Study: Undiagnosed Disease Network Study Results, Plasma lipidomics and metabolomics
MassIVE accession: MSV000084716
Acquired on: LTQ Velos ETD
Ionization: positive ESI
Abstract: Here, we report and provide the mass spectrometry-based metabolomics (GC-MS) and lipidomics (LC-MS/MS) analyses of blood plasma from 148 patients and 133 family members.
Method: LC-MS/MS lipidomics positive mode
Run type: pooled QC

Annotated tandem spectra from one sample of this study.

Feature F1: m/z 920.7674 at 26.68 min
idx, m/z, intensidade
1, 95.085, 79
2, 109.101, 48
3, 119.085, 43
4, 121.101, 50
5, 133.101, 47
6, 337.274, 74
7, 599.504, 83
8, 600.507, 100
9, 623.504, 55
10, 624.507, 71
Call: [M+NH4]+ of TG 56:8, C59H98O6 (rule-based lipid annotation).
Assigned peaks: 623.504 C41H67O4+; 599.504 C39H67O4+; 337.274 C21H37O3+; 133.101 C10H13+; 121.101 C9H13+; 119.085 C9H11+; 109.101 C8H13+; 95.085 C7H11+

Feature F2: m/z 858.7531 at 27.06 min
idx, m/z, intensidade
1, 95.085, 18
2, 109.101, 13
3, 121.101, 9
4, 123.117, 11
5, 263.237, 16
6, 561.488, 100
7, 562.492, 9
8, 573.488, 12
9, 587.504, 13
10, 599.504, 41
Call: [M+NH4]+ of TG 51:4, C54H96O6 (rule-based lipid annotation).
Assigned peaks: 599.504 C39H67O4+; 587.504 C38H67O4+; 573.488 C37H65O4+; 561.488 C36H65O4+; 263.237 C18H31O+; 123.117 C9H15+; 121.101 C9H13+; 109.101 C8H13+; 95.085 C7H11+

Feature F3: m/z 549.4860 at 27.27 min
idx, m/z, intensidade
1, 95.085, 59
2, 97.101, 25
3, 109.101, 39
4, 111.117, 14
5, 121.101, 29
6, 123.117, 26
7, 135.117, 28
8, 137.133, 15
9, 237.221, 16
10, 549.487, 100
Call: The ion is C35H65O4+. Class: Glycerolipids.
Assigned peaks: 549.487 C35H65O4+ precursor; 237.221 C16H29O+; 137.133 C10H17+; 135.117 C10H15+; 123.117 C9H15+; 121.101 C9H13+; 111.117 C8H15+; 109.101 C8H13+; 97.101 C7H13+; 95.085 C7H11+

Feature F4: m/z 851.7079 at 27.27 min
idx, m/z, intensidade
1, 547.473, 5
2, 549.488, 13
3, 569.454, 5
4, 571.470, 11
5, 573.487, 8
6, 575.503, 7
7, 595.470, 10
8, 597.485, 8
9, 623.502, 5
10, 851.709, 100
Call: C53H96NaO6+; most likely C53H96O6 as [M+Na]+. No structure assigned. Class: Glycerolipids.
Assigned peaks: 851.709 C53H96NaO6+ precursor; 623.502 C39H68NaO4+; 595.470 C37H64NaO4+; 575.503 C37H67O4+; 549.488 C35H65O4+; 547.473 C35H63O4+

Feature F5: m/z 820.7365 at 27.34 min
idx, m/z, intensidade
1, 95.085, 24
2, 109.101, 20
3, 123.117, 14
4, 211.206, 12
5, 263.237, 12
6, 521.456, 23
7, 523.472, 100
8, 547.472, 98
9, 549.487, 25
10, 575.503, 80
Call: Level 3: TG 48:2 | C51H94O6 | [M+NH4]+.
Assigned peaks: 575.503 C37H67O4+; 549.487 C35H65O4+; 547.472 C35H63O4+; 523.472 C33H63O4+; 521.456 C33H61O4+; 263.237 C18H31O+; 211.206 C14H27O+; 123.117 C9H15+; 109.101 C8H13+; 95.085 C7H11+

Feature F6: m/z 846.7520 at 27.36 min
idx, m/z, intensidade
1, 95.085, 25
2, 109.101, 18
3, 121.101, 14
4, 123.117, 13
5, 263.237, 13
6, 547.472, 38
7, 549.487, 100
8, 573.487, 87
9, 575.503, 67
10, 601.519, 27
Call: Level 3: TG 50:3 | C53H96O6 | [M+NH4]+. Only the total of carbons and double bonds is known.
Assigned peaks: 601.519 C39H69O4+; 575.503 C37H67O4+; 573.487 C37H65O4+; 549.487 C35H65O4+; 547.472 C35H63O4+; 263.237 C18H31O+; 123.117 C9H15+; 121.101 C9H13+; 109.101 C8H13+; 95.085 C7H11+

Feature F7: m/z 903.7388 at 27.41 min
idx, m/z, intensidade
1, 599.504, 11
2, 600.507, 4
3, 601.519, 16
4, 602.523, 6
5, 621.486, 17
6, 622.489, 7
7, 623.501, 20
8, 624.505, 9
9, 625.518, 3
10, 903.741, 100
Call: C57H100NaO6+; most likely C57H100O6 as [M+Na]+. No structure assigned. Class: Glycerolipids.
Assigned peaks: 903.741 C57H100NaO6+ precursor; 601.519 C39H69O4+; 599.504 C39H67O4+

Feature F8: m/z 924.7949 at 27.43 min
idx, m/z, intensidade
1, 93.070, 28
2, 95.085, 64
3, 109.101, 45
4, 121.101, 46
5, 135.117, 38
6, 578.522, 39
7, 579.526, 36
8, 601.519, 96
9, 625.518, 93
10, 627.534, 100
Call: triacylglycerol; TG 56:6; C59H102O6; [M+NH4]+.
Assigned peaks: 627.534 C41H71O4+; 625.518 C41H69O4+; 601.519 C39H69O4+; 135.117 C10H15+; 121.101 C9H13+; 109.101 C8H13+; 95.085 C7H11+; 93.070 C7H9+

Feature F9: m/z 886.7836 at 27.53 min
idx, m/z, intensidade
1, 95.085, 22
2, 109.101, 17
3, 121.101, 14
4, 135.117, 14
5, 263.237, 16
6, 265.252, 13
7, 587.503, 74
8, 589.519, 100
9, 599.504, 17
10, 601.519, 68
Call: [M+NH4]+ of TG 53:4, C56H100O6 (rule-based lipid annotation).
Assigned peaks: 601.519 C39H69O4+; 599.504 C39H67O4+; 589.519 C38H69O4+; 587.503 C38H67O4+; 265.252 C18H33O+; 263.237 C18H31O+; 135.117 C10H15+; 121.101 C9H13+; 109.101 C8H13+; 95.085 C7H11+

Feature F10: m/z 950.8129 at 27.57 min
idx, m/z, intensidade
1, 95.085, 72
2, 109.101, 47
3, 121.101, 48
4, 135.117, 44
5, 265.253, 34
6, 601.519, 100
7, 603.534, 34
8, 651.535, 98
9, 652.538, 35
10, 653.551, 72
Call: [M+NH4]+ of TG 58:7, C61H104O6 (rule-based lipid annotation). Only the total of carbons and double bonds is known.
Assigned peaks: 653.551 C43H73O4+; 651.535 C43H71O4+; 603.534 C39H71O4+; 601.519 C39H69O4+; 265.253 C18H33O+; 135.117 C10H15+; 121.101 C9H13+; 109.101 C8H13+; 95.085 C7H11+

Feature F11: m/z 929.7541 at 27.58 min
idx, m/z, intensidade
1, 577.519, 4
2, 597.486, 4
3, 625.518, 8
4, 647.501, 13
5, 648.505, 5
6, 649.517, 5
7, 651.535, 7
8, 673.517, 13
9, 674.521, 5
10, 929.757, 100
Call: C59H102NaO6+; most likely C59H102O6 as [M+Na]+. No structure assigned. Class: Glycerolipids.
Assigned peaks: 929.757 C59H102NaO6+ precursor; 673.517 C43H70NaO4+; 651.535 C43H71O4+; 577.519 C37H69O4+

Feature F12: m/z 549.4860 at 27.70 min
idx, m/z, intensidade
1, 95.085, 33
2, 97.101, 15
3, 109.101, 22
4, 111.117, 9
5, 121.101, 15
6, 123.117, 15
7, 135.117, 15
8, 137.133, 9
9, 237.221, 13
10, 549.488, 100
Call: The ion is C35H65O4+. Class: Glycerolipids.
Assigned peaks: 549.488 C35H65O4+ precursor; 237.221 C16H29O+; 137.133 C10H17+; 135.117 C10H15+; 123.117 C9H15+; 121.101 C9H13+; 111.117 C8H15+; 109.101 C8H13+; 97.101 C7H13+; 95.085 C7H11+

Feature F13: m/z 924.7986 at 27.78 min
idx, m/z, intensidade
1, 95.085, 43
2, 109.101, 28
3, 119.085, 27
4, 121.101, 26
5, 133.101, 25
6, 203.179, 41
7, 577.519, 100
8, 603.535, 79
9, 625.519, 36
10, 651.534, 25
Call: Lipid: TG 56:6 (C59H102O6, [M+NH4]+).
Assigned peaks: 651.534 C43H71O4+; 625.519 C41H69O4+; 603.535 C39H71O4+; 577.519 C37H69O4+; 203.179 C15H23+; 133.101 C10H13+; 121.101 C9H13+; 119.085 C9H11+; 109.101 C8H13+; 95.085 C7H11+

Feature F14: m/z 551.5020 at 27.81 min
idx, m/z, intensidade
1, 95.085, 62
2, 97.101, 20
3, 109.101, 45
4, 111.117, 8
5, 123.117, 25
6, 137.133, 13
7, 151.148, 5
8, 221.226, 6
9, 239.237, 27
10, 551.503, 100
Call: Formula only (level 4): ion C35H67O4+; adduct uncertain.
Assigned peaks: 551.503 C35H67O4+ precursor; 239.237 C16H31O+; 221.226 C16H29+; 151.148 C11H19+; 137.133 C10H17+; 123.117 C9H15+; 111.117 C8H15+; 109.101 C8H13+; 97.101 C7H13+; 95.085 C7H11+

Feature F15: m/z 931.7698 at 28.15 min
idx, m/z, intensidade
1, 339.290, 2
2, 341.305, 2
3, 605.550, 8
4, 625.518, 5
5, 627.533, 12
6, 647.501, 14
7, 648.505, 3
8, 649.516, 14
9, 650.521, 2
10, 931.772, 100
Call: C59H104NaO6+; most likely C59H104O6 as [M+Na]+. No structure assigned. Class: Glycerolipids.
Assigned peaks: 931.772 C59H104NaO6+ precursor; 647.501 C41H68NaO4+; 341.305 C21H41O3+; 339.290 C21H39O3+

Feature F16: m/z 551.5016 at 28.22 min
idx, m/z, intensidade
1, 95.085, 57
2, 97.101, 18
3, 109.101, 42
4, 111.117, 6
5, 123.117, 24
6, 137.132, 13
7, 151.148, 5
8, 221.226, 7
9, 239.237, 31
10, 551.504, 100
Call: The ion is C35H67O4+. Class: Glycerolipids.
Assigned peaks: 551.504 C35H67O4+ precursor; 239.237 C16H31O+; 221.226 C16H29+; 151.148 C11H19+; 137.132 C10H17+; 123.117 C9H15+; 111.117 C8H15+; 109.101 C8H13+; 97.101 C7H13+; 95.085 C7H11+

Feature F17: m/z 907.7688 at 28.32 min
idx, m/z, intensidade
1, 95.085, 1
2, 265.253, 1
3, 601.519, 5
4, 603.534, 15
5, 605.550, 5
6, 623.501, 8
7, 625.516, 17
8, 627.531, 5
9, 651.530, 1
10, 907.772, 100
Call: C57H104NaO6+; most likely C57H104O6 as [M+Na]+. No structure assigned. Class: Glycerolipids.
Assigned peaks: 907.772 C57H104NaO6+ precursor; 651.530 C41H72NaO4+; 623.501 C39H68NaO4+; 601.519 C39H69O4+; 265.253 C18H33O+; 95.085 C7H11+

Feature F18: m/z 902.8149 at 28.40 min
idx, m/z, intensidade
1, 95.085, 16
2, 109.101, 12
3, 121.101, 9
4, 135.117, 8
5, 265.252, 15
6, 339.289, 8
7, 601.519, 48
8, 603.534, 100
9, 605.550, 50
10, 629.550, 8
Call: triacylglycerol; TG 54:3; C57H104O6; [M+NH4]+.
Assigned peaks: 629.550 C41H73O4+; 605.550 C39H73O4+; 603.534 C39H71O4+; 601.519 C39H69O4+; 339.289 C21H39O3+; 265.252 C18H33O+; 135.117 C10H15+; 121.101 C9H13+; 109.101 C8H13+; 95.085 C7H11+

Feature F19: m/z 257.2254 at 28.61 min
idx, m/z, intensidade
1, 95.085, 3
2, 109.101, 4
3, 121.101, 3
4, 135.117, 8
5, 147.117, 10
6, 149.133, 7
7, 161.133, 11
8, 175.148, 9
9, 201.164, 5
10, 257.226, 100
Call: The ion is C19H29+. Class: Steroids and steroid derivatives.
Assigned peaks: 257.226 C19H29+ precursor; 201.164 C15H21+ (C4H8 lost); 175.148 C13H19+ (C6H10 lost); 161.133 C12H17+ (C7H12 lost); 149.133 C11H17+ (C8H12 lost); 147.117 C11H15+ (C8H14 lost); 135.117 C10H15+ (C9H14 lost); 121.101 C9H13+ (C10H16 lost); 109.101 C8H13+ (C11H16 lost); 95.085 C7H11+ (C12H18 lost)

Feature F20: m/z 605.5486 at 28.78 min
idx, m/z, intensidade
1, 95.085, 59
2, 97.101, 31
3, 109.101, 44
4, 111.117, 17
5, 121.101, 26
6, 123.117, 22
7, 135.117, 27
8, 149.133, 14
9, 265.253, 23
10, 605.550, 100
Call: The ion is C39H73O4+. Class: Glycerolipids.
Assigned peaks: 605.550 C39H73O4+ precursor; 265.253 C18H33O+; 149.133 C11H17+; 135.117 C10H15+; 123.117 C9H15+; 121.101 C9H13+; 111.117 C8H15+; 109.101 C8H13+; 97.101 C7H13+; 95.085 C7H11+

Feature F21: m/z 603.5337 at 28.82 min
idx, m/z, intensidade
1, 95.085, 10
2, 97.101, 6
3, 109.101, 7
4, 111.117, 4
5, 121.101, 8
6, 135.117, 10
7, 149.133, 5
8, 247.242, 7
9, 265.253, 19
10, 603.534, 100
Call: The ion is C39H71O4+. Class: Glycerolipids.
Assigned peaks: 603.534 C39H71O4+ precursor; 265.253 C18H33O+; 247.242 C18H31+; 149.133 C11H17+; 135.117 C10H15+; 121.101 C9H13+; 111.117 C8H15+; 109.101 C8H13+; 97.101 C7H13+; 95.085 C7H11+

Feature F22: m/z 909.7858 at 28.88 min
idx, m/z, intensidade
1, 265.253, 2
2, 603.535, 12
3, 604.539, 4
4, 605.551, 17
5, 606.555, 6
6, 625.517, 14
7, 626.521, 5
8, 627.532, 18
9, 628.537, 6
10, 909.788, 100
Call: C57H106NaO6+; most likely C57H106O6 as [M+Na]+. No structure assigned. Class: Glycerolipids.
Assigned peaks: 909.788 C57H106NaO6+ precursor; 625.517 C39H70NaO4+; 605.551 C39H73O4+; 603.535 C39H71O4+; 265.253 C18H33O+

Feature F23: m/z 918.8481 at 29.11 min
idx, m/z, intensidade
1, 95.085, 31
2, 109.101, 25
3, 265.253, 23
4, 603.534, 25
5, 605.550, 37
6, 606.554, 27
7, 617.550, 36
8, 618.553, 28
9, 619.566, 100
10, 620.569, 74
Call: [M+NH4]+ of TG 55:2, C58H108O6 (rule-based lipid annotation).
Assigned peaks: 619.566 C40H75O4+; 617.550 C40H73O4+; 605.550 C39H73O4+; 603.534 C39H71O4+; 265.253 C18H33O+; 109.101 C8H13+; 95.085 C7H11+

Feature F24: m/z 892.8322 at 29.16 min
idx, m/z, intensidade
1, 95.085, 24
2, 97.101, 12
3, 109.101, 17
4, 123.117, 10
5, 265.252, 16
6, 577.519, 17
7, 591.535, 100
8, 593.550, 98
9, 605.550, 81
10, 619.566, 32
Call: [M+NH4]+ of TG 53:1, C56H106O6 (rule-based lipid annotation). Sum composition; the individual chains are not resolved.
Assigned peaks: 619.566 C40H75O4+; 605.550 C39H73O4+; 593.550 C38H73O4+; 591.535 C38H71O4+; 577.519 C37H69O4+; 265.252 C18H33O+; 123.117 C9H15+; 109.101 C8H13+; 97.101 C7H13+; 95.085 C7H11+

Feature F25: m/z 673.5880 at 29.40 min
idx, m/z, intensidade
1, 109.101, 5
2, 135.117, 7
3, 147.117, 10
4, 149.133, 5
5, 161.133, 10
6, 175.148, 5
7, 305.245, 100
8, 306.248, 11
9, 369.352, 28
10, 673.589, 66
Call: C45H78NaO2+; most likely C45H78O2 as [M+Na]+. No structure assigned. Class: Steroids and steroid derivatives.
Assigned peaks: 673.589 C45H78NaO2+ precursor; 369.352 C27H45+; 305.245 C18H34NaO2+; 175.148 C13H19+; 161.133 C12H17+; 149.133 C11H17+; 147.117 C11H15+; 135.117 C10H15+; 109.101 C8H13+

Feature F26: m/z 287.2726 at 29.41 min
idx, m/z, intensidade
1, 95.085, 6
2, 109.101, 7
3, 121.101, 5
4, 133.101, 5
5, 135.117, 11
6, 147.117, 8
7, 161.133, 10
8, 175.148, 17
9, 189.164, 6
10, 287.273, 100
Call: The ion is C21H35+.
Assigned peaks: 287.273 C21H35+ precursor; 189.164 C14H21+ (C7H14 lost); 175.148 C13H19+ (C8H16 lost); 161.133 C12H17+ (C9H18 lost); 147.117 C11H15+ (C10H20 lost); 135.117 C10H15+ (C11H20 lost); 133.101 C10H13+ (C11H22 lost); 121.101 C9H13+ (C12H22 lost); 109.101 C8H13+ (C13H22 lost); 95.085 C7H11+ (C14H24 lost)

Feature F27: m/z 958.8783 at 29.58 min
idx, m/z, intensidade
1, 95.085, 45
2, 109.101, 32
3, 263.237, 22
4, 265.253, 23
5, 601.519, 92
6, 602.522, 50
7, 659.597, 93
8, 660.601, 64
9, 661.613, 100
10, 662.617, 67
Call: Level 3: TG 58:3 | C61H112O6 | [M+NH4]+.
Assigned peaks: 661.613 C43H81O4+; 659.597 C43H79O4+; 601.519 C39H69O4+; 265.253 C18H33O+; 263.237 C18H31O+; 109.101 C8H13+; 95.085 C7H11+

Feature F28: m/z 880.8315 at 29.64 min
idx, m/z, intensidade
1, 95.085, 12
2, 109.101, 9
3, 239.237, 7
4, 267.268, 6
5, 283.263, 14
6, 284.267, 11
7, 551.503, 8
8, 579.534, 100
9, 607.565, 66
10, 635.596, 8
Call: Level 3: TG 52:0 | C55H106O6 | [M+NH4]+.
Assigned peaks: 635.596 C41H79O4+; 607.565 C39H75O4+; 579.534 C37H71O4+; 551.503 C35H67O4+; 283.263 C18H35O2+; 267.268 C18H35O+; 239.237 C16H31O+; 109.101 C8H13+; 95.085 C7H11+

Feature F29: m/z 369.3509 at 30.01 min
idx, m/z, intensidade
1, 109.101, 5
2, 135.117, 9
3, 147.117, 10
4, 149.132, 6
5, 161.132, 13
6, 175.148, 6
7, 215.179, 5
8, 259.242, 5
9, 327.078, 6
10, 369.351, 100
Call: The ion is C27H45+. Class: Steroids and steroid derivatives.
Assigned peaks: 369.351 C27H45+ precursor; 259.242 C19H31+ (C8H14 lost); 215.179 C16H23+ (C11H22 lost); 175.148 C13H19+ (C14H26 lost); 161.132 C12H17+; 149.132 C11H17+; 147.117 C11H15+; 135.117 C10H15+; 109.101 C8H13+
